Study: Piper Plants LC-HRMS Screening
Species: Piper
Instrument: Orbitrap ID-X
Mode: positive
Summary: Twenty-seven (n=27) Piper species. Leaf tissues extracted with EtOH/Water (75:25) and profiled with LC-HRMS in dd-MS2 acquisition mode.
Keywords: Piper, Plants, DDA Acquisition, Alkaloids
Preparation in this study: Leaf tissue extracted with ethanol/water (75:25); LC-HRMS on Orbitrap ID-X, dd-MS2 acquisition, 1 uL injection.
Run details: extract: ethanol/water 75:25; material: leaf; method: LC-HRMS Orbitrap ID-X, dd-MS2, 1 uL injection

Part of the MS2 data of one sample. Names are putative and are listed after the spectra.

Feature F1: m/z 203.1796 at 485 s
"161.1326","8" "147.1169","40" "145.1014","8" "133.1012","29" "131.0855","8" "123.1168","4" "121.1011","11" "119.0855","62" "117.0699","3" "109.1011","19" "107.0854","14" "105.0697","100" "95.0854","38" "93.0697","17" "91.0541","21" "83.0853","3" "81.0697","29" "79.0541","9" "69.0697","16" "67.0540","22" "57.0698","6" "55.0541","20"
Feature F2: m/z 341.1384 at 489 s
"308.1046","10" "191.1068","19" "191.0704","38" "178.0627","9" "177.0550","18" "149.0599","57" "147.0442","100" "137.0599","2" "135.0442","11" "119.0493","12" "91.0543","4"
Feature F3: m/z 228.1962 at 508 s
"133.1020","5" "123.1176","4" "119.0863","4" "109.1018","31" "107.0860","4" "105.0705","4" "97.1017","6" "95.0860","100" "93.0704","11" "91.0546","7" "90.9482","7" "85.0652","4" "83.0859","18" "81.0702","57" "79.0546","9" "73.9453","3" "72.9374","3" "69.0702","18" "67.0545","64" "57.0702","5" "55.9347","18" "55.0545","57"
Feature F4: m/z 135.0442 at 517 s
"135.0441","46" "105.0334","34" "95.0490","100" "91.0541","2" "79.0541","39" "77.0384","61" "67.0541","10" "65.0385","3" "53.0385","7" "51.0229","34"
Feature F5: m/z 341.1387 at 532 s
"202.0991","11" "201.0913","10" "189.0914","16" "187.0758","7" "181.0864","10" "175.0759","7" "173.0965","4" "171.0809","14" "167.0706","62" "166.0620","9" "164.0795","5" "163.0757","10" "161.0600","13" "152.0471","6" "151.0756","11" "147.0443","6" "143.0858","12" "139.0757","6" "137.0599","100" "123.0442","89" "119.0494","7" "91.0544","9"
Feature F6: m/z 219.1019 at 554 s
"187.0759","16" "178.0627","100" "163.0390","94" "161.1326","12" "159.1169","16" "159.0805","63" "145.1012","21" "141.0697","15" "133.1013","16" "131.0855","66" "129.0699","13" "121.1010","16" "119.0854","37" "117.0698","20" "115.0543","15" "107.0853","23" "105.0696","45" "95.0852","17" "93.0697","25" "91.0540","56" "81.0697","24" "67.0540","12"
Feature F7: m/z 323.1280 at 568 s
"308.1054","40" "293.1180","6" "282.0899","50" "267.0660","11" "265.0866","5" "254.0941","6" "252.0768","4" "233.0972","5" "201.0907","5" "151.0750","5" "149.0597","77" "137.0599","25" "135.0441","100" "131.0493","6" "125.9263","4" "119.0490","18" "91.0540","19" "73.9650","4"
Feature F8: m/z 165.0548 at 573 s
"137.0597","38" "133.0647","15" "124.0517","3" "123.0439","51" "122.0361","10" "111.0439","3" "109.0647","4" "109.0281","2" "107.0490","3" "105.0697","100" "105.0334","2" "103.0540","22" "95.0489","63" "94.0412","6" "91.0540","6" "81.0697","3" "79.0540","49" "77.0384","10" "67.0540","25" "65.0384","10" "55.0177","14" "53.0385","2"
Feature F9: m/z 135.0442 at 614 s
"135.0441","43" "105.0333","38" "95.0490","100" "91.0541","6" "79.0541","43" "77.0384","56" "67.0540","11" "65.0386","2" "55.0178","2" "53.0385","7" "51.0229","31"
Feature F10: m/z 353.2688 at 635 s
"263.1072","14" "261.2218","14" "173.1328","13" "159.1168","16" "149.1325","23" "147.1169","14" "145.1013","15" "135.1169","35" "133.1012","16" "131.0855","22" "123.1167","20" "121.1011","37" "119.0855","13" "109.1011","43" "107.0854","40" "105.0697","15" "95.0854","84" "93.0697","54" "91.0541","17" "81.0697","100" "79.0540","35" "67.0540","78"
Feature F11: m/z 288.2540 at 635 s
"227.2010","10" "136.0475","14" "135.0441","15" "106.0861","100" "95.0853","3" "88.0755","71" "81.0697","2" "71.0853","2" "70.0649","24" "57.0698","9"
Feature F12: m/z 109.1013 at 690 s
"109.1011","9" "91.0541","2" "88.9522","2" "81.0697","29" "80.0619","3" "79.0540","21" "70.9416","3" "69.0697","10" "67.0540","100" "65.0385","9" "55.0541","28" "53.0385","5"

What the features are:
F1 (203.1796): The ion is C15H23+.
F2 (341.1384): The ion is C20H21O5+.
F3 (228.1962): Peaks explained: 109.1018 C8H13+, 95.0860 C7H11+, 83.0859 C6H11+, 81.0702 C6H9+, 67.0545 C5H7+, 55.0545 C4H7+. The ion is C13H26NO2+.
F4 (135.0442): The ion is C8H7O2+.
F5 (341.1387): Fragments: 189.0914 C12H13O2+, 171.0809 C12H11O+, 167.0706 C9H11O3+, 161.0600 C10H9O2+, 137.0599 C8H9O2+, 123.0442 C7H7O2+. Tentative composition C20H21O5+.
F6 (219.1019): The ion is C13H15O3+.
F7 (323.1280): Main product ions: 149.0597 C9H9O2+, 137.0599 C8H9O2+, 135.0441 C8H7O2+, 91.0540 C7H7+. The ion is C20H19O4+.
Structure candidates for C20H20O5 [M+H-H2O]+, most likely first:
- Zuonin A, CC1C(c2ccc3c(c2)OCO3)OC(c2ccc3c(c2)OCO3)C1C (17%)
- CC1C(O)c2ccc3c(c2C(c2ccc4c(c2)OCO4)C1C)OCO3 (6%)
- other (77%)
F8 (165.0548): The ion is C9H9O3+.
F9 (135.0442): Peaks explained: 105.0333 C7H5O+, 79.0541 C6H7+, 77.0384 C6H5+. The ion is C8H7O2+.
F10 (353.2688): [M+H]+ of MG 18:3, C21H36O4.
F11 (288.2540): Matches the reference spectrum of Lauryl diethanolamide. Formula C16H33NO3, ion [M+H]+, structure CCCCCCCCCCCC(=O)N(CCO)CCO. Chain isomers are possible.
F12 (109.1013): Peaks explained: 81.0697 C6H9+, 67.0540 C5H7+, 55.0541 C4H7+. The ion is C8H13+.
